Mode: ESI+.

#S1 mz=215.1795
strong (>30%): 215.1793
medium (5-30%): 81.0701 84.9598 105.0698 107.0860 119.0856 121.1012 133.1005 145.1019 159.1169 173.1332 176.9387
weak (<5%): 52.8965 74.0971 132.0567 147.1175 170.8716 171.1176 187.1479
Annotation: Composition C16H23+; not identified further. (p = 1.00). It comes off at 5.1 min.
Peak formulas, by exact mass: 215.1793 precursor; 187.1479 C14H19+ loss of C2H4; 173.1332 C13H17+ loss of C3H6; 171.1176 C13H15+ loss of C3H8; 159.1169 C12H15+ loss of C4H8; 147.1175 C11H15+ loss of C5H8; 145.1019 C11H13+ loss of C5H10; 133.1005 C10H13+ loss of C6H10; 121.1012 C9H13+ loss of C7H10; 119.0856 C9H11+ loss of C7H12; 107.0860 C8H11+; 105.0698 C8H9+; 81.0701 C6H9+

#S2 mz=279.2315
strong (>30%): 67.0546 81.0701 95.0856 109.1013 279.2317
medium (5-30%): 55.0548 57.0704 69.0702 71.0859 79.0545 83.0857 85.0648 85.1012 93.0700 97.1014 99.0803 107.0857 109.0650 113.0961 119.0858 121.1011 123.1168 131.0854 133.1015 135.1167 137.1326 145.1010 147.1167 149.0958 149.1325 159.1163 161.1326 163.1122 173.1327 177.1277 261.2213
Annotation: Composition C18H31O2+; not identified further. (p = 1.00). It comes off at 5.1 min.
Peak formulas, by exact mass: 279.2317 precursor; 261.2213 C18H29O+ loss of H2O; 177.1277 C12H17O+; 163.1122 C11H15O+; 161.1326 C12H17+; 149.1325 C11H17+; 149.0958 C10H13O+; 147.1167 C11H15+; 145.1010 C11H13+; 137.1326 C10H17+; 135.1167 C10H15+; 133.1015 C10H13+; 131.0854 C10H11+; 123.1168 C9H15+; 121.1011 C9H13+; 119.0858 C9H11+; 113.0961 C7H13O+; 109.1013 C8H13+; 109.0650 C7H9O+; 107.0857 C8H11+; 99.0803 C6H11O+; 97.1014 C7H13+; 95.0856 C7H11+; 93.0700 C7H9+; 85.1012 C6H13+; 85.0648 C5H9O+; 83.0857 C6H11+; 81.0701 C6H9+; 79.0545 C6H7+; 71.0859 C5H11+; 69.0702 C5H9+; 67.0546 C5H7+; 57.0704 C4H9+; 55.0548 C4H7+

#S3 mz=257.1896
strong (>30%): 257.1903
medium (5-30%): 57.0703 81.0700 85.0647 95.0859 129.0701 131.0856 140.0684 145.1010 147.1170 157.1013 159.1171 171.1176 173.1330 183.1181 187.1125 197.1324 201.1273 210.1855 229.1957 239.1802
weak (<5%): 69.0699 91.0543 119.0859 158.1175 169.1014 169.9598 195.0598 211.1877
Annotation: Composition C18H25O+; not identified further. (p = 1.00). It comes off at 5.2 min.
Peak formulas, by exact mass: 257.1903 precursor; 239.1802 C18H23+ loss of H2O; 229.1957 C17H25+ loss of CO; 201.1273 C14H17O+ loss of C4H8; 197.1324 C15H17+ loss of C3H8O; 187.1125 C13H15O+ loss of C5H10; 173.1330 C13H17+ loss of C5H8O; 171.1176 C13H15+ loss of C5H10O; 169.1014 C13H13+ loss of C5H12O; 159.1171 C12H15+ loss of C6H10O; 157.1013 C12H13+; 147.1170 C11H15+; 145.1010 C11H13+; 131.0856 C10H11+; 129.0701 C10H9+; 119.0859 C9H11+; 95.0859 C7H11+; 91.0543 C7H7+; 85.0647 C5H9O+; 81.0700 C6H9+; 69.0699 C5H9+; 57.0703 C4H9+

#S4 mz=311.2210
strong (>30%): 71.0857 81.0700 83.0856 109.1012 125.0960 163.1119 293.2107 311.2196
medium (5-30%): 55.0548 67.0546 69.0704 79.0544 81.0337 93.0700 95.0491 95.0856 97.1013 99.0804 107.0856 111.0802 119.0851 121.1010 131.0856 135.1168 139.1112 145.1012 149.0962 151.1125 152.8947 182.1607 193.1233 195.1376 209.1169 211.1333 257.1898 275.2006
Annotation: Composition C18H31O4+; not identified further. (p = 1.00). It comes off at 5.2 min.
Peak formulas, by exact mass: 311.2196 precursor; 293.2107 C18H29O3+ loss of H2O; 275.2006 C18H27O2+ loss of 2 H2O; 257.1898 C18H25O+ loss of 3 H2O; 211.1333 C12H19O3+; 209.1169 C12H17O3+; 195.1376 C12H19O2+; 163.1119 C11H15O+; 151.1125 C10H15O+; 149.0962 C10H13O+; 145.1012 C11H13+; 139.1112 C9H15O+; 135.1168 C10H15+; 131.0856 C10H11+; 125.0960 C8H13O+; 121.1010 C9H13+; 119.0851 C9H11+; 111.0802 C7H11O+; 109.1012 C8H13+; 107.0856 C8H11+; 99.0804 C6H11O+; 97.1013 C7H13+; 95.0856 C7H11+; 95.0491 C6H7O+; 93.0700 C7H9+; 83.0856 C6H11+; 81.0700 C6H9+; 81.0337 C5H5O+; 79.0544 C6H7+; 71.0857 C5H11+; 69.0704 C5H9+; 67.0546 C5H7+; 55.0548 C4H7+

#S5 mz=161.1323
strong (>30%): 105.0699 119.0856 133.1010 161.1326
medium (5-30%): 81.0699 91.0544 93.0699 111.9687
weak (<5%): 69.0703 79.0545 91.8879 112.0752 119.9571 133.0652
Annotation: Composition C12H17+; not identified further. (p = 1.00). It comes off at 5.1 min.
Peak formulas, by exact mass: 161.1326 precursor; 133.1010 C10H13+ loss of C2H4; 119.0856 C9H11+ loss of C3H6; 105.0699 C8H9+ loss of C4H8; 93.0699 C7H9+ loss of C5H8; 91.0544 C7H7+ loss of C5H10; 81.0699 C6H9+ loss of C6H8; 79.0545 C6H7+ loss of C6H10; 69.0703 C5H9+ loss of C7H8

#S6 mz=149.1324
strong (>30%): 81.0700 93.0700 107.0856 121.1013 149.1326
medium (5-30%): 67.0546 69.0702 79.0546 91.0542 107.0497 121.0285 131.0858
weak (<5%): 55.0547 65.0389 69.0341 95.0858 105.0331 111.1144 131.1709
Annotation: Composition C11H17+; not identified further. (p = 1.00). It comes off at 5.1 min.
Peak formulas, by exact mass: 149.1326 precursor; 121.1013 C9H13+ loss of C2H4; 107.0856 C8H11+ loss of C3H6; 95.0858 C7H11+ loss of C4H6; 93.0700 C7H9+ loss of C4H8; 91.0542 C7H7+ loss of C4H10; 81.0700 C6H9+ loss of C5H8; 79.0546 C6H7+ loss of C5H10; 69.0702 C5H9+ loss of C6H8; 67.0546 C5H7+ loss of C6H10; 65.0389 C5H5+ loss of C6H12; 55.0547 C4H7+ loss of C7H10

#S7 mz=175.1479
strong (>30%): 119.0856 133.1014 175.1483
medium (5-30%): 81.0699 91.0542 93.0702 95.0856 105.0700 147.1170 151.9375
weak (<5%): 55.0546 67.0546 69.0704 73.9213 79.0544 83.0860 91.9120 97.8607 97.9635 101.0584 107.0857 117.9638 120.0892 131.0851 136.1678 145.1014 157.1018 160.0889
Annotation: Composition C13H19+; not identified further. (p = 1.00). It comes off at 5.0 min.
Peak formulas, by exact mass: 175.1483 precursor; 147.1170 C11H15+ loss of C2H4; 145.1014 C11H13+ loss of C2H6; 133.1014 C10H13+ loss of C3H6; 131.0851 C10H11+ loss of C3H8; 119.0856 C9H11+ loss of C4H8; 107.0857 C8H11+ loss of C5H8; 105.0700 C8H9+ loss of C5H10; 95.0856 C7H11+ loss of C6H8; 93.0702 C7H9+ loss of C6H10; 91.0542 C7H7+ loss of C6H12; 83.0860 C6H11+ loss of C7H8; 81.0699 C6H9+ loss of C7H10; 79.0544 C6H7+ loss of C7H12; 69.0704 C5H9+; 67.0546 C5H7+; 55.0546 C4H7+
Structure candidates for C13H20O [M+H-H2O]+, most likely first: 2,5,5-trimethyl-1,3,6,7-tetrahydronaphthalen-2-ol, CC1(O)CC=C2C(=CCCC2(C)C)C1, p=0.12; CC1=CC2=CC(O)CC(C)(C)C2CC1 (in silico), p=0.03; none of these, p=0.85

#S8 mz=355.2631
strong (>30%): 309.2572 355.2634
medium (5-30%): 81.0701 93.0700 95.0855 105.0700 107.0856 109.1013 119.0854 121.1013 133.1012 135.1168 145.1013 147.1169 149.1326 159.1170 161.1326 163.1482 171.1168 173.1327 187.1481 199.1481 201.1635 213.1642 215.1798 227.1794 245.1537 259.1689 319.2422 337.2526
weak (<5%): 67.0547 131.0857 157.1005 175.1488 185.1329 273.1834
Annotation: 12-Ketolithocholic acid, C24H38O4, [M+H-2H2O]+, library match (level 2). SMILES CC(CCC(=O)O)C1CCC2C3CCC4CC(O)CCC4(C)C3CC(=O)C12C. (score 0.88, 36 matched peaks). It comes off at 5.2 min.
Peak formulas, by exact mass: 355.2634 precursor; 337.2526 C24H33O+ loss of H2O; 319.2422 C24H31+ loss of 2 H2O; 309.2572 C23H33+ loss of CH2O2; 259.1689 C17H23O2+ loss of C7H12; 245.1537 C16H21O2+; 227.1794 C17H23+; 215.1798 C16H23+; 213.1642 C16H21+; 201.1635 C15H21+; 199.1481 C15H19+; 187.1481 C14H19+; 185.1329 C14H17+; 175.1488 C13H19+; 173.1327 C13H17+; 171.1168 C13H15+; 163.1482 C12H19+; 161.1326 C12H17+; 159.1170 C12H15+; 157.1005 C12H13+; 149.1326 C11H17+; 147.1169 C11H15+; 145.1013 C11H13+; 135.1168 C10H15+; 133.1012 C10H13+; 131.0857 C10H11+; 121.1013 C9H13+; 119.0854 C9H11+; 109.1013 C8H13+; 107.0856 C8H11+; 105.0700 C8H9+; 95.0855 C7H11+

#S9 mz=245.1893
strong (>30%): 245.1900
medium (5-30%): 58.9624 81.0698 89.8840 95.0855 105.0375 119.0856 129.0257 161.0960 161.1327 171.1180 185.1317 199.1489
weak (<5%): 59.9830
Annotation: Composition C17H25O+; not identified further. (p = 0.98). It comes off at 5.2 min.
Peak formulas, by exact mass: 245.1900 precursor; 199.1489 C15H19+ loss of C2H6O; 185.1317 C14H17+ loss of C3H8O; 161.1327 C12H17+ loss of C5H8O; 161.0960 C11H13O+ loss of C6H12; 119.0856 C9H11+; 95.0855 C7H11+; 81.0698 C6H9+
Structure candidates for C17H24O [M+H]+, most likely first: C=CCC12C(=O)C=CC(C)(C)C1CC=C(C)C2C, p=0.13; C=C1CCCC2(C)C1CCC2C(C)CC#CC=O, p=0.04; none of these, p=0.83

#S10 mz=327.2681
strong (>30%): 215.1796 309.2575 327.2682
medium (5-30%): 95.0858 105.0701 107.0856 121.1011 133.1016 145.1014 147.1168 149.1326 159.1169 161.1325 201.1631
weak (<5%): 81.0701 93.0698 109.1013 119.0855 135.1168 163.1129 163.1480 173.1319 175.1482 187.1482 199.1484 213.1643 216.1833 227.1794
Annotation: Composition C23H35O+; not identified further. Class: Steroids and steroid derivatives. (p = 1.00). It comes off at 5.1 min.
Peak formulas, by exact mass: 327.2682 precursor; 309.2575 C23H33+ loss of H2O; 215.1796 C16H23+; 213.1643 C16H21+; 201.1631 C15H21+; 175.1482 C13H19+; 161.1325 C12H17+; 159.1169 C12H15+; 149.1326 C11H17+; 147.1168 C11H15+; 145.1014 C11H13+; 133.1016 C10H13+; 121.1011 C9H13+; 109.1013 C8H13+; 107.0856 C8H11+; 105.0701 C8H9+; 95.0858 C7H11+; 81.0701 C6H9+
Structure candidates for C23H34O [M+H]+, most likely first: C=C1C=CCC23CCC4C(CCC5CC(O)CCC54C)C2CCC13, p=0.07; C#CC(C)C1CCC2C3CC=C4CC(O)CCC4(C)C3CCC12C, p=0.06; CC1CC(O)CC2CCC3=C4CCC5CCCCC5C4=CCC3C12, p=0.03; none of these, p=0.84

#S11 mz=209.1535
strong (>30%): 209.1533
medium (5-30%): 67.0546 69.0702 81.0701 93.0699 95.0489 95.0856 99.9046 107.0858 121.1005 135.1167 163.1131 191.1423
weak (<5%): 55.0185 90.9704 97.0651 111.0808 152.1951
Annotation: Composition C13H21O2+; not identified further. (p = 0.99). It comes off at 5.2 min.
Peak formulas, by exact mass: 209.1533 precursor; 191.1423 C13H19O+ loss of H2O; 135.1167 C10H15+ loss of C3H6O2; 121.1005 C9H13+ loss of C4H8O2; 111.0808 C7H11O+ loss of C6H10O; 107.0858 C8H11+; 97.0651 C6H9O+; 95.0856 C7H11+; 95.0489 C6H7O+; 93.0699 C7H9+; 81.0701 C6H9+; 69.0702 C5H9+; 67.0546 C5H7+; 55.0185 C3H3O+

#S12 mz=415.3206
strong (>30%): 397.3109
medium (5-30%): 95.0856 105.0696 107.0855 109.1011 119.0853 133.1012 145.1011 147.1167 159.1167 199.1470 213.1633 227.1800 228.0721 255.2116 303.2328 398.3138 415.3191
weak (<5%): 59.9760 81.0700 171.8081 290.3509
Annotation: Composition C27H43O3+; not identified further. (p = 1.00). It comes off at 5.0 min.
Peak formulas, by exact mass: 415.3191 precursor; 397.3109 C27H41O2+ loss of H2O; 303.2328 C20H31O2+; 255.2116 C19H27+; 227.1800 C17H23+; 213.1633 C16H21+; 159.1167 C12H15+; 147.1167 C11H15+; 145.1011 C11H13+; 133.1012 C10H13+; 119.0853 C9H11+; 109.1011 C8H13+; 107.0855 C8H11+; 105.0696 C8H9+; 95.0856 C7H11+; 81.0700 C6H9+

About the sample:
Organism or sample type: Mus musculus
Mass spectrometer: Q Exactive
Method: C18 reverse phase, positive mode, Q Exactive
Latitude and longitude as deposited: 40.10 N, 107.25 W
Social defeat: SHC
Setting: chronic disruption of rhythms
Strain: C57BL/6N
Treatment: vehicle (borate-buffered saline)
Time: day 62
Material: feces
Project: ONR Primary - Stool
Keywords: GNPS, stool, sleep, metabolomics
